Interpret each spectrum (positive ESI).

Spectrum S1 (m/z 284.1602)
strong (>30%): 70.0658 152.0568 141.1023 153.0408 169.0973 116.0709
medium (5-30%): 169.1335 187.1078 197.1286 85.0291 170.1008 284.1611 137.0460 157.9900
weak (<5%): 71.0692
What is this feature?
C13H22N3O4+; most likely C13H21N3O4 as [M+H]+. No structure assigned. Eluted at 0.4 min.
Possible structures for C13H21N3O4 [M+H]+ (probability): Pro-Ala-Pro, CC(NC(=O)C1CCCN1)C(=O)N1CCCC1C(=O)O 15%; Ala-Pro-Pro, CC(N)C(=O)N1CCCC1C(=O)N1CCCC1C(=O)O 9%; other 76%
Annotated peaks: 70.0658 C4H8N+; 85.0291 C4H5O2+; 116.0709 C5H10NO2+; 141.1023 C7H13N2O+; 169.0973 C8H13N2O2+; 169.1335 C9H17N2O+; 187.1078 C8H15N2O3+; 197.1286 C10H17N2O2+; 284.1611 C13H22N3O4+ precursor

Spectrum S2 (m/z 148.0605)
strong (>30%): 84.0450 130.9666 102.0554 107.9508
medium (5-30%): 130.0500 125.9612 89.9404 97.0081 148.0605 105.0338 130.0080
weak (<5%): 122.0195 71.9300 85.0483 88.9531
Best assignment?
Composition C5H10NO4+; not identified further. Class: Carboxylic acids and derivatives. May be an in-source fragment. Eluted at 1.2 min.
Annotated peaks: 84.0450 C4H6NO+; 102.0554 C4H8NO2+; 130.0500 C5H8NO3+; 148.0605 C5H10NO4+ precursor

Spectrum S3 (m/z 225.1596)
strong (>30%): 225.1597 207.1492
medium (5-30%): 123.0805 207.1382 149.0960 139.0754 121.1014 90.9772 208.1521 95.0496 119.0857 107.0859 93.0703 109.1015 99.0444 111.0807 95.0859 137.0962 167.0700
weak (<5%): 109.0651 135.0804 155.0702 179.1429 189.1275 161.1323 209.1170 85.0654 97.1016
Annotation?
C12H21N2O2+; most likely C12H20N2O2 as [M+H]+. No structure assigned. Eluted at 2.4 min.
Annotated peaks: 85.0654 C5H9O+; 93.0703 C7H9+; 95.0496 C6H7O+; 95.0859 C7H11+; 97.1016 C7H13+; 99.0444 C5H7O2+; 107.0859 C8H11+; 109.0651 C7H9O+; 109.1015 C8H13+; 111.0807 C7H11O+; 119.0857 C9H11+; 121.1014 C9H13+; 123.0805 C8H11O+; 135.0804 C9H11O+; 137.0962 C9H13O+; 139.0754 C8H11O2+; 149.0960 C10H13O+; 207.1492 C12H19N2O+; 225.1597 C12H21N2O2+ precursor

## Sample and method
Organism: Homo sapiens
Acquired on: Q Exactive
Study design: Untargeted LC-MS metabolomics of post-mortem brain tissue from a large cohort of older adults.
Material: brain tissue
Project: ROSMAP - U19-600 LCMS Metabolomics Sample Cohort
